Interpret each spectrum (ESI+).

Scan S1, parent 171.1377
{79.055, 19} C6H7+ (loss of C4H12O2),{81.070, 32} C6H9+ (loss of C4H10O2),{83.086, 38} C6H11+ (loss of C4H8O2),{93.070, 53} C7H9+ (loss of C3H10O2),{95.086, 60} C7H11+ (loss of C3H8O2),{97.065, 52} C6H9O+ (loss of C4H10O),{107.086, 58} C8H11+ (loss of C2H8O2),{109.101, 32} C8H13+ (loss of C2H6O2),{111.081, 21} C7H11O+ (loss of C3H8O),{111.117, 22} C8H15+ (loss of C2H4O2),{135.117, 100} C10H15+ (loss of 2 H2O),{136.120, 14},{153.127, 59} C10H17O+ (loss of H2O),{171.137, 60} C10H19O2+ (precursor)
Ion formula C10H19O2+; adduct and structure open. May be an in-source fragment. Confidence 1.00. RT 3.3 min.

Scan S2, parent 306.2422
{91.055, 47} C7H7+,{107.049, 50} C7H7O+,{131.049, 41} C9H7O+,{133.065, 14} C9H9O+,{139.112, 5} C9H15O+,{147.080, 8} C10H11O+,{159.080, 11} C11H11O+,{173.096, 21},{183.138, 6} C11H19O2+,{187.112, 17},{213.127, 9},{214.180, 26} C12H24NO2+ (loss of C7H8),{215.183, 5},{306.242, 100} C19H32NO2+ (precursor)
C19H32NO2+; most likely C19H32NO2 as [M]+. No structure assigned. Confidence 0.91. RT 3.3 min.
Structure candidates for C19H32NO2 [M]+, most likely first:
- C[N+](C)(CCCCCCCCCC(=O)O)Cc1ccccc1 (in silico): 14%
- none of these: 86%

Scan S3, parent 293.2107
{95.086, 20} C7H11+,{99.044, 15} C5H7O2+,{107.086, 25} C8H11+,{121.101, 18} C9H13+,{123.081, 21} C8H11O+,{125.060, 26} C7H9O2+,{125.096, 21} C8H13O+,{127.112, 37} C8H15O+,{149.096, 15} C10H13O+,{155.106, 20} C9H15O2+,{163.111, 17} C11H15O+,{191.106, 17} C12H15O2+,{209.117, 100} C12H17O3+ (loss of C6H12),{237.091, 19}
Ion formula C18H29O3+; adduct and structure open. Confidence 0.99. RT 3.4 min.

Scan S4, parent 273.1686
{81.070, 21} C6H9+,{83.086, 13} C6H11+,{93.070, 33} C7H9+,{95.086, 23} C7H11+,{97.065, 25} C6H9O+,{107.086, 27} C8H11+,{109.101, 14} C8H13+,{111.081, 20} C7H11O+,{121.101, 14} C9H13+,{135.117, 100} C10H15+,{153.127, 66} C10H17O+,{217.143, 98} C11H21O4+ (loss of C3H4O),{218.146, 13},{273.169, 100} C14H25O5+ (precursor)
C14H25O5+; most likely C14H24O5 as [M+H]+. No structure assigned. Confidence 0.85. RT 3.4 min.

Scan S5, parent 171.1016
{79.055, 19} C6H7+ (loss of C3H8O3),{81.070, 21} C6H9+ (loss of C3H6O3),{83.050, 7} C5H7O+ (loss of C4H8O2),{83.086, 58} C6H11+ (loss of C3H4O3),{89.071, 7},{93.070, 9} C7H9+ (loss of C2H6O3),{95.086, 5} C7H11+ (loss of C2H4O3),{97.102, 100} C7H13+ (loss of C2H2O3),{98.105, 10},{107.086, 28} C8H11+ (loss of CH2O2 + H2O),{111.081, 5} C7H11O+ (loss of C2H4O2),{125.096, 32} C8H13O+ (loss of CH2O2),{135.117, 7},{153.127, 5}
Ion formula C9H15O3+; adduct and structure open. Confidence 1.00. RT 3.4 min.

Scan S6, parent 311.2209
{99.081, 34} C6H11O+,{105.070, 47} C8H9+,{107.086, 90} C8H11+,{109.101, 43} C8H13+,{123.080, 49} C8H11O+,{125.096, 82} C8H13O+,{127.112, 70} C8H15O+,{155.106, 56} C9H15O2+,{175.148, 57} C13H19+,{189.127, 43},{193.158, 100} C13H21O+,{211.169, 82} C13H23O2+,{275.200, 42} C18H27O2+ (loss of 2 H2O),{293.210, 41}
Ion formula C18H31O4+; adduct and structure open. Confidence 1.00. RT 3.4 min.

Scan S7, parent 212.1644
{81.070, 22} C6H9+,{83.086, 30} C6H11+,{93.070, 22} C7H9+,{95.086, 14} C7H11+,{97.065, 12} C6H9O+,{107.086, 21} C8H11+,{111.081, 12} C7H11O+,{121.101, 14} C9H13+ (loss of C3H9NO2),{149.132, 53} C11H17+ (loss of CH5NO2),{153.091, 19} C9H13O2+ (loss of C3H9N),{166.159, 66} C11H20N+ (loss of CH2O2),{167.143, 18} C11H19O+ (loss of CH3NO),{184.169, 20} C11H22NO+ (loss of CO),{212.164, 100} C12H22NO2+ (precursor)
Ion formula C12H22NO2+; adduct and structure open. Confidence 1.00. RT 3.4 min.

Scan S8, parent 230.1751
{81.070, 5} C6H9+,{83.086, 8} C6H11+,{93.070, 6} C7H9+,{107.086, 4} C8H11+,{149.132, 20} C11H17+ (loss of CH7NO3),{166.159, 24} C11H20N+ (loss of CH2O2 + H2O),{167.143, 9} C11H19O+ (loss of CH5NO2),{184.169, 7} C11H22NO+ (loss of CH2O2),{194.154, 5} C12H20NO+ (loss of 2 H2O),{212.164, 100} C12H22NO2+ (loss of H2O),{213.167, 16}
C12H24NO3+; most likely C12H23NO3 as [M+H]+. No structure assigned. Class: Fatty Acyls. Confidence 0.98. RT 3.4 min.
Structure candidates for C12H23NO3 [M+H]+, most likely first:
- 12-amino-12-oxododecanoic acid, NC(=O)CCCCCCCCCCC(=O)O (in silico): 21%
- none of these: 79%

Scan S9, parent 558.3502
{87.045, 8} C4H7O2+,{89.060, 29} C4H9O2+,{97.102, 5} C7H13+,{125.096, 7} C8H13O+,{133.086, 17} C6H13O3+,{177.112, 6} C8H17O4+,{215.128, 100} C11H19O4+,{216.131, 14},{259.153, 14} C13H23O5+,{303.180, 10} C15H27O6+,{347.206, 5},{523.310, 6} C25H47O11+ (loss of H2O + NH3)
C25H52NO12+; most likely C25H48O12 as [M+NH4]+. No structure assigned. Confidence 0.92. RT 3.4 min.
Structure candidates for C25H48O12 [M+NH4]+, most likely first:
- O=C(O)CCCCCCCC(=O)OCCOCCOCCOCCOCCOCCOCCOCCO (in silico): 9%
- O=C(CCCCCCCC(=O)OCCOCCOCCOCCO)OCCOCCOCCOCCO (in silico): 4%
- none of these: 87%

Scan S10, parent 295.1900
{95.086, 12} C7H11+,{107.049, 8} C7H7O+,{121.101, 12} C9H13+,{125.060, 26} C7H9O2+,{127.112, 19} C8H15O+,{133.065, 13} C9H9O+,{155.106, 10} C9H15O2+,{163.111, 13} C11H15O+,{181.122, 12} C11H17O2+,{191.106, 16} C12H15O2+,{209.117, 100} C12H17O3+ (loss of C5H10O),{210.120, 16},{277.179, 9} C17H25O3+ (loss of H2O),{295.189, 10} C17H27O4+ (precursor)
C17H27O4+; most likely C17H26O4 as [M+H]+. No structure assigned. Confidence 0.89. RT 3.5 min.

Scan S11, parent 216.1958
{81.070, 31} C6H9+,{83.086, 50} C6H11+,{93.070, 15} C7H9+,{95.086, 22} C7H11+,{97.065, 17} C6H9O+,{97.102, 41} C7H13+,{107.086, 32} C8H11+,{111.081, 19} C7H11O+,{121.101, 27} C9H13+ (loss of C3H13NO2),{125.096, 17},{163.148, 100} C12H19+ (loss of 2 H2O + NH3),{164.151, 16},{181.158, 53} C12H21O+ (loss of H2O + NH3),{198.185, 25} C12H24NO+ (loss of H2O)
Ion formula C12H26NO2+; adduct and structure open. Confidence 1.00. RT 3.5 min.

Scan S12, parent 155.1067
{85.029, 32} C4H5O2+ (loss of C5H10),{91.055, 9} C7H7+ (loss of C2H8O2),{93.070, 19} C7H9+ (loss of C2H6O2),{95.050, 7} C6H7O+ (loss of C3H8O),{95.086, 100} C7H11+ (loss of C2H4O2),{96.089, 10},{99.044, 7} C5H7O2+ (loss of C4H8),{99.081, 20} C6H11O+ (loss of C3H4O),{109.101, 47} C8H13+ (loss of CH2O2),{113.060, 8} C6H9O2+ (loss of C3H6),{119.086, 13} C9H11+ (loss of 2 H2O),{127.112, 12} C8H15O+ (loss of CO),{137.096, 13} C9H13O+ (loss of H2O),{155.106, 10} C9H15O2+ (precursor)
Ion formula C9H15O2+; adduct and structure open. Confidence 1.00. RT 3.5 min.

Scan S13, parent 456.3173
{81.070, 11} C6H9+,{89.060, 48} C4H9O2+,{93.070, 13} C7H9+,{99.044, 8} C5H7O2+,{121.101, 20} C9H13+,{133.086, 26} C6H13O3+,{139.112, 39} C9H15O+,{183.138, 100} C11H19O2+,{184.141, 14},{201.148, 16} C11H21O3+,{245.174, 15} C13H25O4+,{289.200, 8},{421.279, 26} C21H41O8+ (loss of H2O + NH3),{422.283, 8}
C21H46NO9+; most likely C21H42O9 as [M+NH4]+. No structure assigned. Confidence 0.97. RT 3.5 min.
Structure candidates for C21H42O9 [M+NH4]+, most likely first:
- O=C(CCCCCCCCO)OCCOCCOCCOCCOCCOCCO (in silico): 7%
- O=C(O)CCCCCCCCOCCOCCOCCOCCOCCOCCO (in silico): 3%
- none of these: 90%

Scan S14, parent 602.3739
{87.045, 26} C4H7O2+,{89.060, 84} C4H9O2+,{99.044, 5} C5H7O2+,{102.068, 7},{117.091, 7} C6H13O2+,{124.081, 6},{125.096, 8} C8H13O+,{133.086, 47} C6H13O3+,{177.112, 14} C8H17O4+,{215.127, 100} C11H19O4+,{216.131, 13},{259.154, 14} C13H23O5+,{303.179, 12},{347.206, 6}
C27H56NO13+; most likely C27H52O13 as [M+NH4]+. No structure assigned. Confidence 0.93. RT 3.5 min.
Structure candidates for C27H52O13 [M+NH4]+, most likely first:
- O=C(O)CCCCCCCC(=O)OCCOCCOCCOCCOCCOCCOCCOCCOCCO (in silico): 15%
- O=C(CCCCCCCC(=O)OCCOCCOCCOCCOCCO)OCCOCCOCCOCCO (in silico): 7%
- none of these: 78%

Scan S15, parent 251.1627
{81.070, 8} C6H9+,{85.065, 7} C5H9O+,{93.070, 12} C7H9+,{95.086, 8} C7H11+,{99.044, 8} C5H7O2+,{107.086, 9} C8H11+,{109.065, 8} C7H9O+,{123.080, 9} C8H11O+,{125.096, 11} C8H13O+,{133.101, 12} C10H13+,{147.117, 7} C11H15+,{175.111, 12} C12H15O+ (loss of C3H8O2),{233.153, 10},{251.166, 100} C15H23O3+ (precursor)
Ion formula C15H23O3+; adduct and structure open. Confidence 1.00. RT 3.5 min.

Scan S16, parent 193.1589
{81.070, 6} C6H9+,{93.070, 16} C7H9+,{95.086, 6} C7H11+ (loss of C6H10O),{105.070, 11} C8H9+ (loss of C5H12O),{107.086, 22} C8H11+ (loss of C5H10O),{119.086, 18} C9H11+ (loss of C4H10O),{133.101, 34} C10H13+ (loss of C3H8O),{135.117, 100} C10H15+ (loss of C3H6O),{136.120, 13},{147.117, 5} C11H15+ (loss of C2H6O),{161.059, 8},{175.148, 41} C13H19+ (loss of H2O),{176.151, 8},{193.158, 21} C13H21O+ (precursor)
C13H21O+; most likely C13H20O as [M+H]+. No structure assigned. Confidence 0.80. RT 3.5 min.
Structure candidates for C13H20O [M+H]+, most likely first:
- Ionone, CC(=O)C=CC1C(C)=CCCC1(C)C: 8%
- 1-(3-methyl-6-prop-1-en-2-ylcyclohex-2-en-1-yl)propan-2-one, C=C(C)C1CCC(C)=CC1CC(C)=O: 5%
- pseudoionone, CC(=O)C=CC=C(C)CCC=C(C)C: 4%
- none of these: 83%

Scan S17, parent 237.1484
{81.070, 7} C6H9+,{83.050, 14},{107.086, 5} C8H11+,{111.044, 100} C6H7O2+,{112.048, 7},{119.086, 14} C9H11+,{121.101, 21} C9H13+,{133.101, 8} C10H13+,{159.117, 17} C12H15+ (loss of C2H6O3),{161.096, 6} C11H13O+ (loss of C3H8O2),{179.106, 6} C11H15O2+ (loss of C3H6O),{201.127, 5} C14H17O+ (loss of 2 H2O),{219.138, 14} C14H19O2+ (loss of H2O),{237.148, 7} C14H21O3+ (precursor)
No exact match. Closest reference: 7-methylidene-10-oxo-4-propan-2-ylundec-5-enoic acid, C=C(C=CC(CCC(=O)O)C(C)C)CCC(C)=O ([M+H]+ 253.1798), shifted by -16.0313 (-CH4). 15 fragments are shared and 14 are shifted. That gives C14H20O3 ([M+H]+). Treat the relationship as a lead only. RT 3.6 min.

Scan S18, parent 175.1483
{81.070, 13} C6H9+ (loss of C7H10),{91.055, 6} C7H7+ (loss of C6H12),{93.070, 7} C7H9+ (loss of C6H10),{95.086, 11} C7H11+ (loss of C6H8),{105.070, 19} C8H9+ (loss of C5H10),{106.042, 4},{107.086, 7} C8H11+ (loss of C5H8),{119.086, 49} C9H11+ (loss of C4H8),{120.089, 6},{131.086, 7} C10H11+ (loss of C3H8),{133.101, 59} C10H13+ (loss of C3H6),{134.104, 7},{147.117, 11} C11H15+ (loss of C2H4),{175.148, 100} C13H19+ (precursor)
Ion formula C13H19+; adduct and structure open. Confidence 1.00. RT 3.6 min.
Structure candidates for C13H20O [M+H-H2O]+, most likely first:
- 2,5,5-trimethyl-1,3,6,7-tetrahydronaphthalen-2-ol, CC1(O)CC=C2C(=CCCC2(C)C)C1: 12%
- CC1=CC2=CC(O)CC(C)(C)C2CC1 (in silico): 3%
- none of these: 85%

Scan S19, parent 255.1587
{81.070, 7} C6H9+,{83.050, 9} C5H7O+,{95.086, 5} C7H11+,{109.101, 5} C8H13+,{111.044, 100} C6H7O2+,{112.048, 8},{119.086, 9} C9H11+,{121.101, 21} C9H13+,{129.055, 6} C6H9O3+,{159.117, 12} C12H15+ (loss of C2H8O4),{179.106, 5} C11H15O2+ (loss of C3H8O2),{201.127, 5} C14H17O+ (loss of 3 H2O),{219.138, 14} C14H19O2+ (loss of 2 H2O),{237.148, 5} C14H21O3+ (loss of H2O)
C14H23O4+; most likely C14H22O4 as [M+H]+. No structure assigned. Confidence 0.97. RT 3.6 min.

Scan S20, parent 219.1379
{81.070, 17} C6H9+,{105.070, 21} C8H9+,{119.086, 22} C9H11+,{121.101, 16} C9H13+ (loss of C5H6O2),{145.101, 15} C11H13+ (loss of C3H6O2),{157.101, 31} C12H13+ (loss of C2H6O2),{159.117, 100} C12H15+ (loss of C2H4O2),{160.120, 15},{161.096, 22} C11H13O+ (loss of C3H6O),{161.132, 17} C12H17+ (loss of C2H2O2),{173.132, 20} C13H17+ (loss of CH2O2),{183.117, 22} C14H15+ (loss of 2 H2O),{201.127, 23} C14H17O+ (loss of H2O),{219.138, 76} C14H19O2+ (precursor)
Ion formula C14H19O2+; adduct and structure open. Confidence 1.00. RT 3.6 min.

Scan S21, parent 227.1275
{81.070, 16} C6H9+,{93.070, 16} C7H9+,{95.086, 13} C7H11+,{97.102, 34} C7H13+,{107.086, 21} C8H11+,{109.101, 47} C8H13+,{113.060, 12} C6H9O2+,{121.103, 12},{123.081, 19} C8H11O+,{125.096, 42} C8H13O+,{167.070, 16} C9H11O3+ (loss of C3H8O),{189.112, 23} C9H17O4+ (loss of C3H2),{209.153, 19},{227.127, 100} C12H19O4+ (precursor)
Ion formula C12H19O4+; adduct and structure open. Confidence 0.99. RT 3.6 min.

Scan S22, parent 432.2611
{97.102, 26} C7H13+,{107.086, 25} C8H11+,{125.096, 47} C8H13O+,{135.080, 17} C9H11O+,{153.091, 19} C9H13O2+,{170.117, 100} C9H16NO2+,{171.123, 12},{189.112, 34} C9H17O4+,{227.127, 49} C12H19O4+,{244.154, 13} C12H22NO4+,{245.138, 34},{399.200, 13},{414.248, 25} C21H36NO7+ (loss of H2O),{415.253, 11}
C21H38NO8+; most likely C21H37NO8 as [M+H]+. No structure assigned. Confidence 0.92. RT 3.6 min.

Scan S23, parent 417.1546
{99.044, 13} C5H7O2+,{125.096, 7} C8H13O+,{163.075, 6} C10H11O2+,{167.070, 100} C9H11O3+,{168.073, 12},{173.059, 20} C11H9O2+,{181.049, 52} C9H9O4+,{191.070, 31} C11H11O3+,{205.085, 7} C12H13O3+,{227.127, 8} C12H19O4+,{233.081, 11} C13H13O4+,{330.109, 6},{387.143, 10},{417.153, 22} C22H25O8+ (precursor)
Ion formula C22H25O8+; adduct and structure open. Confidence 1.00. RT 3.6 min.

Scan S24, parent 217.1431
{81.070, 16} C6H9+,{83.086, 13} C6H11+,{93.070, 21} C7H9+,{95.086, 18} C7H11+,{97.065, 28} C6H9O+,{107.086, 28} C8H11+,{111.117, 11} C8H15+,{121.101, 11} C9H13+ (loss of C2H8O4),{135.117, 100} C10H15+ (loss of CH6O4),{136.120, 14},{153.127, 62} C10H17O+ (loss of CH2O2 + H2O),{159.117, 18},{163.112, 10} C11H15O+ (loss of 3 H2O),{217.143, 67} C11H21O4+ (precursor)
Ion formula C11H21O4+; adduct and structure open. Class: Fatty Acyls. Confidence 1.00. RT 3.6 min.

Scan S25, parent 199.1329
{79.055, 24} C6H7+,{81.070, 28} C6H9+,{83.086, 25} C6H11+,{93.070, 49} C7H9+,{95.086, 32} C7H11+,{97.065, 48} C6H9O+,{107.086, 53} C8H11+ (loss of C3H8O3),{109.101, 17} C8H13+ (loss of C3H6O3),{111.081, 14} C7H11O+ (loss of C4H8O2),{111.117, 16} C8H15+ (loss of C3H4O3),{121.101, 12} C9H13+ (loss of C2H6O3),{135.117, 100} C10H15+ (loss of CH2O2 + H2O),{136.120, 14},{153.127, 25} C10H17O+ (loss of CH2O2)
Ion formula C11H19O3+; adduct and structure open. Confidence 1.00. RT 3.6 min.

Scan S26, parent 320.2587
{81.070, 2} C6H9+,{91.055, 43} C7H7+,{92.058, 3},{93.070, 2} C7H9+,{99.044, 2} C5H7O2+,{107.086, 2} C8H11+,{109.065, 2} C7H9O+,{111.081, 2} C7H11O+,{119.086, 4} C9H11+,{125.096, 2} C8H13O+,{228.196, 24} C13H26NO2+ (loss of C7H8),{229.199, 4},{320.258, 100} C20H34NO2+ (precursor)
C20H34NO2+; most likely C20H34NO2 as [M]+. No structure assigned. Confidence 0.93. RT 3.6 min.
Structure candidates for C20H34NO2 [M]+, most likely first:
- C[N+](C)(CCCCCCCCCCC(=O)O)Cc1ccccc1 (in silico): 21%
- none of these: 79%

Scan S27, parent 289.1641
{81.070, 7} C6H9+,{83.050, 14} C5H7O+,{83.086, 16} C6H11+,{97.102, 63} C7H13+,{101.060, 69} C5H9O2+,{107.086, 11} C8H11+,{111.044, 86} C6H7O2+,{125.096, 100} C8H13O+,{126.099, 10},{129.055, 63} C6H9O3+,{143.107, 68} C8H15O2+,{144.110, 7},{147.065, 41} C6H11O4+,{253.143, 17} C14H21O4+ (loss of 2 H2O)
Ion formula C14H25O6+; adduct and structure open. Confidence 0.99. RT 3.6 min.

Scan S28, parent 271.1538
{81.070, 12} C6H9+,{83.050, 24} C5H7O+,{83.086, 26} C6H11+,{97.102, 81} C7H13+,{101.060, 89} C5H9O2+,{107.086, 14} C8H11+,{111.044, 100} C6H7O2+,{125.096, 83} C8H13O+,{129.055, 50} C6H9O3+,{143.106, 20} C8H15O2+,{147.065, 18} C6H11O4+,{154.122, 12},{226.180, 31},{254.174, 17}
Ion formula C14H23O5+; adduct and structure open. Confidence 1.00. RT 3.6 min.

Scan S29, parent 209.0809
{91.055, 15} C7H7+,{93.034, 21} C6H5O+,{93.070, 19} C7H9+,{99.044, 17} C5H7O2+,{106.042, 40} C7H6O+•,{121.065, 52} C8H9O+ (loss of C3H4O3),{125.060, 17} C7H9O2+ (loss of C4H4O2),{133.101, 12},{135.117, 12},{149.060, 100} C9H9O2+ (loss of C2H4O2),{153.091, 24} C9H13O2+ (loss of C2O2),{177.054, 33} C10H9O3+ (loss of CH4O),{181.086, 17} C10H13O3+ (loss of CO),{209.081, 15} C11H13O4+ (precursor)
Ion formula C11H13O4+; adduct and structure open. Confidence 1.00. RT 3.6 min.

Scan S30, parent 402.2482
{81.071, 11},{95.050, 14} C6H7O+,{102.055, 64} C4H8NO2+,{107.086, 11} C8H11+,{130.050, 31} C5H8NO3+,{167.070, 12} C9H11O3+,{168.102, 53} C9H14NO2+,{196.097, 17} C10H14NO3+,{196.133, 33} C11H18NO2+,{214.110, 16},{214.143, 77} C11H20NO3+,{215.150, 12},{384.238, 18} C20H34NO6+ (loss of H2O),{402.248, 100} C20H36NO7+ (precursor)
C20H36NO7+; most likely C20H35NO7 as [M+H]+. No structure assigned. Confidence 0.86. RT 3.7 min.
Structure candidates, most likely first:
- Botcinin E, CCCCC(O)C=CC(=O)OC1C(C)OC2(C)C(O)C(C)C(=O)OC2C1C as [M+NH4]+: 7%
- O=C(O)CCCCCCCCCCCCCC(=O)NC(CCC(=O)O)C(=O)O as [M+H]+ (in silico): 5%
- none of these: 88%

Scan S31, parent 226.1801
{81.070, 27} C6H9+,{83.086, 25} C6H11+,{93.070, 11} C7H9+,{95.086, 24} C7H11+,{97.101, 19} C7H13+,{107.086, 21} C8H11+,{121.101, 18} C9H13+,{163.148, 35} C12H19+ (loss of CH5NO2),{173.132, 9} C13H17+ (loss of 2 H2O + NH3),{180.174, 71} C12H22N+ (loss of CH2O2),{181.158, 13} C12H21O+ (loss of CH3NO),{181.177, 11},{198.185, 11},{226.180, 100} C13H24NO2+ (precursor)
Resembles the [M+H-H2O]+ spectrum of Brassylic acid (O=C(O)CCCCCCCCCCCC(=O)O, m/z 227.1642); the precursor differs by +HN -O. (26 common, 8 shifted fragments) That gives C13H24NO2+. Probably O replaced by NH (such as acid to amide); the site is not known. The formula is firmer than the structure. RT 3.7 min.

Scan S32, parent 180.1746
{79.055, 24} C6H7+,{81.070, 26} C6H9+ (loss of C6H13N),{83.050, 10},{83.086, 10} C6H11+ (loss of C6H11N),{93.070, 34} C7H9+ (loss of C5H13N),{95.086, 17} C7H11+ (loss of C5H11N),{97.065, 11},{105.034, 17},{107.086, 31} C8H11+ (loss of C4H11N),{121.101, 31} C9H13+ (loss of C3H9N),{135.117, 38} C10H15+ (loss of C2H7N),{163.111, 10},{163.148, 19} C12H19+ (loss of NH3),{180.174, 100} C12H22N+ (precursor)
Ion formula C12H22N+; adduct and structure open. May be an in-source fragment. Confidence 1.00. Possibly an in-source product of S31. RT 3.8 min.

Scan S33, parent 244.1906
{81.070, 7} C6H9+,{83.086, 7} C6H11+,{95.086, 7} C7H11+,{97.101, 6} C7H13+,{107.086, 6} C8H11+,{121.101, 5} C9H13+,{163.148, 15} C12H19+ (loss of CH7NO3),{180.174, 26} C12H22N+ (loss of CH2O2 + H2O),{181.158, 6} C12H21O+ (loss of CH5NO2),{181.178, 4},{198.185, 6} C12H24NO+ (loss of CH2O2),{208.169, 5} C13H22NO+ (loss of 2 H2O),{226.180, 100} C13H24NO2+ (loss of H2O),{227.183, 18}
C13H26NO3+; most likely C13H25NO3 as [M+H]+. No structure assigned. Class: Fatty Acyls. Confidence 0.97. RT 3.8 min.
Structure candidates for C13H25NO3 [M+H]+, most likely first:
- 13-amino-13-oxotridecanoic acid, NC(=O)CCCCCCCCCCCC(=O)O (in silico): 21%
- none of these: 79%

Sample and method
Source given for the study: environmental samples
Mass spectrometer: Q Exactive
Material: surface swab
Extract: 50% ethanol swab
Setting: roommates apartment
Study: MS Human Habitat Group 4
MassIVE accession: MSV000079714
